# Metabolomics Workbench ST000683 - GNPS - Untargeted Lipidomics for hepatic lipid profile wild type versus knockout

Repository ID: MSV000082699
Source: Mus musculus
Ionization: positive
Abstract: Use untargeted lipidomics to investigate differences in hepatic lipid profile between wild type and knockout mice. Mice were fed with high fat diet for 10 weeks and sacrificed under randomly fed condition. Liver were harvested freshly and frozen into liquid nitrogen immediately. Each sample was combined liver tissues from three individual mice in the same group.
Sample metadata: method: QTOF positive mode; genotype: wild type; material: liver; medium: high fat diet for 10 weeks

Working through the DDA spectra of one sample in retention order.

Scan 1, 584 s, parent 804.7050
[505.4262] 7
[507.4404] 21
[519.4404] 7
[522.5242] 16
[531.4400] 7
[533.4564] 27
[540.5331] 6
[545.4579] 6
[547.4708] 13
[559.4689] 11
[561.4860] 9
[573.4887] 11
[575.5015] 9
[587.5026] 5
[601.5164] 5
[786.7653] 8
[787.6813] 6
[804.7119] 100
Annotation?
Composition C50H94NO6+; not identified further. Class: Glycerolipids.
Fragment ions: 505.4262 = C32H57O4+; 507.4404 = C32H59O4+; 519.4404 = C33H59O4+; 522.5242 = C34H68NO2+; 531.4400 = C34H59O4+; 533.4564 = C34H61O4+; 540.5331 = C34H70NO3+; 545.4579 = C35H61O4+; 547.4708 = C35H63O4+; 561.4860 = C36H65O4+; 573.4887 = C37H65O4+; 575.5015 = C37H67O4+; 587.5026 = C38H67O4+; 601.5164 = C39H69O4+; 787.6813 = C50H91O6+; 804.7119 = C50H94NO6+ (precursor)

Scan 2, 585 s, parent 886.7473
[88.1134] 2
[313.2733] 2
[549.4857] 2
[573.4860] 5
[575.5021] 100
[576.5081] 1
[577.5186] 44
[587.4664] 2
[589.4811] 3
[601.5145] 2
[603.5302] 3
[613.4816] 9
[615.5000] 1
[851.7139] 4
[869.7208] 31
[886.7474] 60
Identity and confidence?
Tentative composition C55H100NO7+.
Fragment ions: 573.4860 = C37H65O4+; 575.5021 = C37H67O4+; 577.5186 = C37H69O4+; 613.4816 = C39H65O5+; 869.7208 = C55H97O7+; 886.7474 = C55H100NO7+ (precursor)

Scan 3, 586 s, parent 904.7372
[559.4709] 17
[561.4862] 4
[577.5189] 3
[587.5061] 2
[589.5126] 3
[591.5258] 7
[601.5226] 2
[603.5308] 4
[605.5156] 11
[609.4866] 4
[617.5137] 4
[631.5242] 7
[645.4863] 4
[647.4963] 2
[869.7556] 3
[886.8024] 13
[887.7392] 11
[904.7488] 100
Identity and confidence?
Composition C58H98NO6+; not identified further.
Fragment ions: 559.4709 = C36H63O4+; 561.4862 = C36H65O4+; 577.5189 = C37H69O4+; 587.5061 = C38H67O4+; 591.5258 = C37H69NO4+•; 605.5156 = C38H69O5+; 609.4866 = C40H65O4+; 617.5137 = C39H69O5+; 645.4863 = C43H65O4+; 887.7392 = C58H97NO5+•; 904.7488 = C58H98NO6+ (precursor)

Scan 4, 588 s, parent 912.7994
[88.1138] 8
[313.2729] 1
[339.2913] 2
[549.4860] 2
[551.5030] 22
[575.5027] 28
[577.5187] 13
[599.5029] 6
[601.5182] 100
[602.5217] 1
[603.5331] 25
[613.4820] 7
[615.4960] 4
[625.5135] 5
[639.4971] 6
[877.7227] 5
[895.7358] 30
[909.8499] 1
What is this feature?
C58H106NO6+; most likely C58H102O6 as [M+NH4]+. No structure assigned. Class: Glycerolipids.
Fragment ions: 551.5030 = C35H67O4+; 575.5027 = C37H67O4+; 577.5187 = C37H69O4+; 599.5029 = C39H67O4+; 601.5182 = C39H69O4+; 603.5331 = C39H71O4+; 613.4820 = C39H65O5+

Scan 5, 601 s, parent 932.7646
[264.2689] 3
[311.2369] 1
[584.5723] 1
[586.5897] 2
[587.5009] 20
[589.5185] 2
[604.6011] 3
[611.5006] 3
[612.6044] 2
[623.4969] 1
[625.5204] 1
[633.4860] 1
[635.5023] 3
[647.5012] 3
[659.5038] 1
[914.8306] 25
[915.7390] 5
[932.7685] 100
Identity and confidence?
Lipid: TG 57:9 (C60H98O6, [M+NH4]+).
Fragment ions: 264.2689 = C18H34N+; 311.2369 = C22H31O+; 586.5897 = C40H76NO+; 587.5009 = C38H67O4+; 589.5185 = C38H69O4+; 604.6011 = C40H78NO2+; 611.5006 = C40H67O4+; 625.5204 = C41H69O4+; 633.4860 = C42H65O4+; 635.5023 = C42H67O4+; 647.5012 = C43H67O4+; 659.5038 = C44H67O4+; 915.7390 = C60H99O6+; 932.7685 = C60H102NO6+ (precursor)

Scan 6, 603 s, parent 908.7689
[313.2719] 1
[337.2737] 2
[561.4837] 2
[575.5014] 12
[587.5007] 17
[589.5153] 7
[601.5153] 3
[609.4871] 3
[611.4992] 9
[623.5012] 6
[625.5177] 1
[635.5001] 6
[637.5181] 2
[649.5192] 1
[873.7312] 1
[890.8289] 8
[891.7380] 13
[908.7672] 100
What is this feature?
Composition C58H102NO6+; not identified further.
Fragment ions: 337.2737 = C21H37O3+; 575.5014 = C37H67O4+; 587.5007 = C38H67O4+; 609.4871 = C40H65O4+; 623.5012 = C41H67O4+; 625.5177 = C41H69O4+; 635.5001 = C42H67O4+; 637.5181 = C42H69O4+; 649.5192 = C43H69O4+; 873.7312 = C58H97O5+; 908.7672 = C58H102NO6+ (precursor)

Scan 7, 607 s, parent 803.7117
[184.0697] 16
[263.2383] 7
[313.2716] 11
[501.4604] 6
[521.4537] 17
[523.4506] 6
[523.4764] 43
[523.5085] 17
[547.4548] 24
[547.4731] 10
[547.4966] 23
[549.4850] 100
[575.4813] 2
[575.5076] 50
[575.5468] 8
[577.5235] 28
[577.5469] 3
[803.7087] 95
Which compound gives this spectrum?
Tentative composition C51H95O6+.
Fragment ions: 263.2383 = C18H31O+; 521.4537 = C33H61O4+; 523.4764 = C33H63O4+; 523.5085 = C34H67O3+; 547.4731 = C35H63O4+; 547.4966 = C32H67O6+; 549.4850 = C35H65O4+; 575.5076 = C37H67O4+; 577.5235 = C37H69O4+; 803.7087 = C51H95O6+ (precursor)

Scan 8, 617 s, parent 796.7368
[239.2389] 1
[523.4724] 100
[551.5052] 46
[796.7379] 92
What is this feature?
C49H98NO6+; most likely C49H94O6 as [M+NH4]+. No structure assigned.
Fragment ions: 523.4724 = C33H63O4+; 551.5052 = C35H67O4+; 796.7379 = C49H98NO6+ (precursor)

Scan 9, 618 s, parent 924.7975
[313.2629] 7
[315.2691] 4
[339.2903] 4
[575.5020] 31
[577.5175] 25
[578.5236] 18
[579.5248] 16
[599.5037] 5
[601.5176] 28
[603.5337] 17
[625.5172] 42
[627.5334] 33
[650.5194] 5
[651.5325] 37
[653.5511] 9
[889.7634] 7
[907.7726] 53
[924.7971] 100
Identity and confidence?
Composition C59H106NO6+; not identified further.
Fragment ions: 315.2691 = C22H35O+; 339.2903 = C21H39O3+; 575.5020 = C37H67O4+; 577.5175 = C37H69O4+; 599.5037 = C39H67O4+; 601.5176 = C39H69O4+; 603.5337 = C39H71O4+; 625.5172 = C41H69O4+; 627.5334 = C41H71O4+; 651.5325 = C43H71O4+; 653.5511 = C43H73O4+; 889.7634 = C59H101O5+; 907.7726 = C59H103O6+; 924.7971 = C59H106NO6+ (precursor)

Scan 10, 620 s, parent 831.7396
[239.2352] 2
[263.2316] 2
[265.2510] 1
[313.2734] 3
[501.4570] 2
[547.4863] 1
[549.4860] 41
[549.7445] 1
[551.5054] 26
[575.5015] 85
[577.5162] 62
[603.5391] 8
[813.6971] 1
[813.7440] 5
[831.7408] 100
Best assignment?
C53H99O6+; most likely C53H98O6 as [M+H]+. No structure assigned.
Fragment ions: 549.4860 = C35H65O4+; 551.5054 = C35H67O4+; 575.5015 = C37H67O4+; 577.5162 = C37H69O4+; 603.5391 = C39H71O4+; 831.7408 = C53H99O6+ (precursor)

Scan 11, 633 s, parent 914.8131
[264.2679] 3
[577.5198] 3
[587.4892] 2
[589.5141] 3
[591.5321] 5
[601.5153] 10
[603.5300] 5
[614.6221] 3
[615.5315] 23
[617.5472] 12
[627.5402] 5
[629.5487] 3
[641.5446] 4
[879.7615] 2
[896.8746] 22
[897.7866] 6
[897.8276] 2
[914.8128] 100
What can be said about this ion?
Composition C58H108NO6+; not identified further.
Fragment ions: 264.2679 = C18H34N+; 577.5198 = C37H69O4+; 591.5321 = C38H71O4+; 614.6221 = C42H80NO+; 615.5315 = C40H71O4+; 617.5472 = C40H73O4+; 629.5487 = C41H73O4+; 897.7866 = C58H105O6+; 914.8128 = C58H108NO6+ (precursor)

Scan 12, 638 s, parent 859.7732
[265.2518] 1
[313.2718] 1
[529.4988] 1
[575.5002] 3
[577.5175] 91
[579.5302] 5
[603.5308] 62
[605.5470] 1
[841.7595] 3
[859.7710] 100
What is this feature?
C55H103O6+; most likely C55H102O6 as [M+H]+. No structure assigned.
Fragment ions: 577.5175 = C37H69O4+; 859.7710 = C55H103O6+ (precursor)

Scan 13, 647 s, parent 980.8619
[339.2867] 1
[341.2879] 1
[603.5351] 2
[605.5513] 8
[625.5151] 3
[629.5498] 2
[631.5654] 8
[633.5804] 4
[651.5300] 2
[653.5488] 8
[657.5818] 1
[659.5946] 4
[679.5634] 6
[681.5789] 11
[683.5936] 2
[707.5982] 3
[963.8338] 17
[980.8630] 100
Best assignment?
triacylglycerol; TG 60:6; C63H110O6; [M+NH4]+.
Fragment ions: 603.5351 = C39H71O4+; 605.5513 = C39H73O4+; 629.5498 = C41H73O4+; 631.5654 = C41H75O4+; 633.5804 = C41H77O4+; 653.5488 = C43H73O4+; 657.5818 = C43H77O4+; 659.5946 = C43H79O4+; 679.5634 = C45H75O4+; 681.5789 = C45H77O4+; 683.5936 = C45H79O4+; 707.5982 = C47H79O4+; 963.8338 = C63H111O6+; 980.8630 = C63H114NO6+ (precursor)

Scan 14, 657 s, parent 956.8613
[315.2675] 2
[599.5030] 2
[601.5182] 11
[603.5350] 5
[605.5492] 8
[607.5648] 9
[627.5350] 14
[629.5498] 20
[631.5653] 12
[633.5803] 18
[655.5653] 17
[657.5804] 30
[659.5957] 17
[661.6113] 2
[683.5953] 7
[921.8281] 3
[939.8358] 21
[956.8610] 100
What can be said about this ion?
[M+NH4]+ of TG 58:4, C61H110O6 (rule-based lipid annotation).
Fragment ions: 315.2675 = C22H35O+; 599.5030 = C39H67O4+; 601.5182 = C39H69O4+; 603.5350 = C39H71O4+; 605.5492 = C39H73O4+; 607.5648 = C39H75O4+; 627.5350 = C41H71O4+; 629.5498 = C41H73O4+; 631.5653 = C41H75O4+; 633.5803 = C41H77O4+; 655.5653 = C43H75O4+; 657.5804 = C43H77O4+; 659.5957 = C43H79O4+; 661.6113 = C43H81O4+; 683.5953 = C45H79O4+; 921.8281 = C61H109O5+; 939.8358 = C61H111O6+; 956.8610 = C61H114NO6+ (precursor)

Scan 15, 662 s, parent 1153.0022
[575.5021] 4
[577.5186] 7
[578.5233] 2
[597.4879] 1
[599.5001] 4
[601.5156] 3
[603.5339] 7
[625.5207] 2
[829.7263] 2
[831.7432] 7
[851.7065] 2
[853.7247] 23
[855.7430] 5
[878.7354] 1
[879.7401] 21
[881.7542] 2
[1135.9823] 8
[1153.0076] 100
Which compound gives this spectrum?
C73H134NO8+; most likely C73H130O8 as [M+NH4]+. No structure assigned. Class: Glycerolipids.
Fragment ions: 829.7263 = C53H97O6+; 831.7432 = C53H99O6+; 853.7247 = C55H97O6+; 855.7430 = C55H99O6+; 879.7401 = C57H99O6+; 1135.9823 = C73H131O8+; 1153.0076 = C73H134NO8+ (precursor)

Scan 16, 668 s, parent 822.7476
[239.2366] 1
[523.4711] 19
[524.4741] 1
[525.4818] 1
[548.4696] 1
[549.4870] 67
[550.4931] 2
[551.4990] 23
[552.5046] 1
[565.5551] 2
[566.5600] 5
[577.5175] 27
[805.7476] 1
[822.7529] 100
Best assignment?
C51H100NO6+; most likely C51H96O6 as [M+NH4]+. No structure assigned.
Fragment ions: 523.4711 = C33H63O4+; 549.4870 = C35H65O4+; 577.5175 = C37H69O4+; 822.7529 = C51H100NO6+ (precursor)

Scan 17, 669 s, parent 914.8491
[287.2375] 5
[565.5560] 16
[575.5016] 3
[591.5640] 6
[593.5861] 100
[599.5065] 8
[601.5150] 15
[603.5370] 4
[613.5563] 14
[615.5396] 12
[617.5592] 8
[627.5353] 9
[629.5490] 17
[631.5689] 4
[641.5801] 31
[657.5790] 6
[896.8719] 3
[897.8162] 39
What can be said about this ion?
C59H112NO5+; most likely C59H108O5 as [M+NH4]+. No structure assigned.
Fragment ions: 287.2375 = C20H31O+; 565.5560 = C37H73O3+; 593.5861 = C39H77O3+; 603.5370 = C39H71O4+; 613.5563 = C41H73O3+; 615.5396 = C40H71O4+; 629.5490 = C41H73O4+; 657.5790 = C43H77O4+

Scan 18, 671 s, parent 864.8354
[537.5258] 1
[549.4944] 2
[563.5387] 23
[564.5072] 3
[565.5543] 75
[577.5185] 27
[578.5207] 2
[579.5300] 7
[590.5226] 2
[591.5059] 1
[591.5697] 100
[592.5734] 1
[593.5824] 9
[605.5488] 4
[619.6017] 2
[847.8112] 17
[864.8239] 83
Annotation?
Tentative composition C55H110NO5+.
Fragment ions: 563.5387 = C37H71O3+; 565.5543 = C37H73O3+; 591.5697 = C39H75O3+; 847.8112 = C55H107O5+

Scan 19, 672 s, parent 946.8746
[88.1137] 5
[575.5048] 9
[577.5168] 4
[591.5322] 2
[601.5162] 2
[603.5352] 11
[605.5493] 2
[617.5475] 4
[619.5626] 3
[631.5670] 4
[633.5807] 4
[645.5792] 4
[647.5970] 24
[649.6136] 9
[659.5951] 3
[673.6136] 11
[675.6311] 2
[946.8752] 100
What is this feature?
Composition C60H116NO6+; not identified further.
Fragment ions: 575.5048 = C37H67O4+; 577.5168 = C37H69O4+; 591.5322 = C38H71O4+; 603.5352 = C39H71O4+; 605.5493 = C39H73O4+; 617.5475 = C40H73O4+; 619.5626 = C40H75O4+; 631.5670 = C41H75O4+; 633.5807 = C41H77O4+; 645.5792 = C42H77O4+; 647.5970 = C42H79O4+; 649.6136 = C42H81O4+; 659.5951 = C43H79O4+; 673.6136 = C44H81O4+; 675.6311 = C44H83O4+; 946.8752 = C60H116NO6+ (precursor)

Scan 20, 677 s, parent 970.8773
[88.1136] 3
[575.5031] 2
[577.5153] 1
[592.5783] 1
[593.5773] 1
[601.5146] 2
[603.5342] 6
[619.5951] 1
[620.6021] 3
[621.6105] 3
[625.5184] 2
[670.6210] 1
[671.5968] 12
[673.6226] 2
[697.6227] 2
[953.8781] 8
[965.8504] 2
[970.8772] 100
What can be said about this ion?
Composition C62H116NO6+; not identified further.
Fragment ions: 575.5031 = C37H67O4+; 603.5342 = C39H71O4+; 620.6021 = C40H78NO3+; 671.5968 = C44H79O4+; 953.8781 = C62H115NO5+•; 970.8772 = C62H116NO6+ (precursor)

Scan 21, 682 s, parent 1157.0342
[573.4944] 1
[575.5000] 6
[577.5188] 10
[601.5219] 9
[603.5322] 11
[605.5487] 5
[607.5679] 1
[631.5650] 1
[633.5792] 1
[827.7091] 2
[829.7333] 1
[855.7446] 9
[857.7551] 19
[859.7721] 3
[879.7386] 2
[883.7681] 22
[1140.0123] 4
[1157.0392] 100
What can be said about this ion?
Composition C73H138NO8+; not identified further. Class: Glycerolipids.
Fragment ions: 827.7091 = C53H95O6+; 829.7333 = C53H97O6+; 855.7446 = C55H99O6+; 857.7551 = C55H101O6+; 859.7721 = C55H103O6+; 883.7681 = C56H101NO6+•; 1140.0123 = C73H135O8+; 1157.0392 = C73H138NO8+ (precursor)

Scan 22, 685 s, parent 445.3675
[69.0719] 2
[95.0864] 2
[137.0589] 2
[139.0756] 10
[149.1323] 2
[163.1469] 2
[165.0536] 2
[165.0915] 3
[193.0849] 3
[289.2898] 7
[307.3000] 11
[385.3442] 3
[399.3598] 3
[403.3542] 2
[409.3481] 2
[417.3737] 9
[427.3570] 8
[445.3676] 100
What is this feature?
Composition C29H49O3+; not identified further.
Fragment ions: 95.0864 = C7H11+; 137.0589 = C8H9O2+; 139.0756 = C8H11O2+; 149.1323 = C11H17+; 165.0915 = C10H13O2+; 193.0849 = C11H13O3+; 289.2898 = C21H37+; 307.3000 = C21H39O+; 409.3481 = C29H45O+; 417.3737 = C28H49O2+; 427.3570 = C29H47O2+; 445.3676 = C29H49O3+ (precursor)

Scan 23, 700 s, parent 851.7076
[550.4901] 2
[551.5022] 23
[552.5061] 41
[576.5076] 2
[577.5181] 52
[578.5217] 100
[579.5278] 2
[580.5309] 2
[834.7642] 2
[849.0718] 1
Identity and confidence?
Tentative composition C53H96NaO6+.

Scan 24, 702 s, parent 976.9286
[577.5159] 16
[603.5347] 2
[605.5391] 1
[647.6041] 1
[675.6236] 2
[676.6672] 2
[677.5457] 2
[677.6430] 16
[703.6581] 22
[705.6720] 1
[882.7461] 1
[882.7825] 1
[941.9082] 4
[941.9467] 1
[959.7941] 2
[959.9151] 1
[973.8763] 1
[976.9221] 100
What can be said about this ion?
[M+NH4]+ of TG 59:1, C62H118O6 (rule-based lipid annotation). Sum composition; the individual chains are not resolved.
Fragment ions: 577.5159 = C37H69O4+; 677.6430 = C44H85O4+; 703.6581 = C46H87O4+; 705.6720 = C46H89O4+; 941.9082 = C62H119NO4+•; 976.9221 = C62H122NO6+ (precursor)

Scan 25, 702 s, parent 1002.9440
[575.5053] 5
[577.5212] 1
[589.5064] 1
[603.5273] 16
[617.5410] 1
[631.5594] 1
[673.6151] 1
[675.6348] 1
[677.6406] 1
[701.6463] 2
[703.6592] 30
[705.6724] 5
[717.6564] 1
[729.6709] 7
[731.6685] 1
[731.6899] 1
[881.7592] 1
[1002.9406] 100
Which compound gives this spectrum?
Tentative composition C64H124NO6+.
Fragment ions: 575.5053 = C37H67O4+; 701.6463 = C46H85O4+; 703.6592 = C46H87O4+; 705.6724 = C46H89O4+; 1002.9406 = C64H124NO6+ (precursor)

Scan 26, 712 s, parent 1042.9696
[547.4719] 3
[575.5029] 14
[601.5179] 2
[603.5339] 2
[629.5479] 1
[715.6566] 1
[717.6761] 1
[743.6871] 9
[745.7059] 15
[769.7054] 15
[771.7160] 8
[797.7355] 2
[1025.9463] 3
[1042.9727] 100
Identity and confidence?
Composition C67H128NO6+; not identified further.
Fragment ions: 575.5029 = C37H67O4+; 601.5179 = C39H69O4+; 603.5339 = C39H71O4+; 629.5479 = C41H73O4+; 715.6566 = C47H87O4+; 717.6761 = C47H89O4+; 743.6871 = C49H91O4+; 745.7059 = C49H93O4+; 769.7054 = C51H93O4+; 771.7160 = C50H93NO4+•; 797.7355 = C53H97O4+; 1025.9463 = C67H125O6+; 1042.9727 = C67H128NO6+ (precursor)

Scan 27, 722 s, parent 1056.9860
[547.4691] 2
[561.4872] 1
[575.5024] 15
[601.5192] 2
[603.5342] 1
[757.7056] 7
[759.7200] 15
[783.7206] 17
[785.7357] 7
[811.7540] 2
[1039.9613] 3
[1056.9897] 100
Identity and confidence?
Tentative composition C68H130NO6+.
Fragment ions: 601.5192 = C39H69O4+; 603.5342 = C39H71O4+; 757.7056 = C50H93O4+; 759.7200 = C50H95O4+; 783.7206 = C52H95O4+; 785.7357 = C52H97O4+; 811.7540 = C54H99O4+; 1039.9613 = C68H127O6+; 1056.9897 = C68H130NO6+ (precursor)

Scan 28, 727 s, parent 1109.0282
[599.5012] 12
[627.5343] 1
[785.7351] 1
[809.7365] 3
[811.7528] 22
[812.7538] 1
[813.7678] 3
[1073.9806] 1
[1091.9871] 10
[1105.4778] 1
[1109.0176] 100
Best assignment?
C72H134NO6+; most likely C72H130O6 as [M+NH4]+. No structure assigned.
Fragment ions: 785.7351 = C52H97O4+; 809.7365 = C54H97O4+; 811.7528 = C54H99O4+; 813.7678 = C54H101O4+; 1109.0176 = C72H134NO6+ (precursor)

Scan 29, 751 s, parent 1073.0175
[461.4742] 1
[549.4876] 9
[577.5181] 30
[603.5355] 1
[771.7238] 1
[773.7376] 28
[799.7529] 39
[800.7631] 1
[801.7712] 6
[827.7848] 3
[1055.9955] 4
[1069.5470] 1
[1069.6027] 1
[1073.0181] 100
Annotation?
Tentative composition C69H134NO6+.
Fragment ions: 773.7376 = C51H97O4+; 799.7529 = C53H99O4+; 801.7712 = C53H101O4+; 827.7848 = C55H103O4+; 1055.9955 = C69H131O6+; 1073.0181 = C69H134NO6+ (precursor)
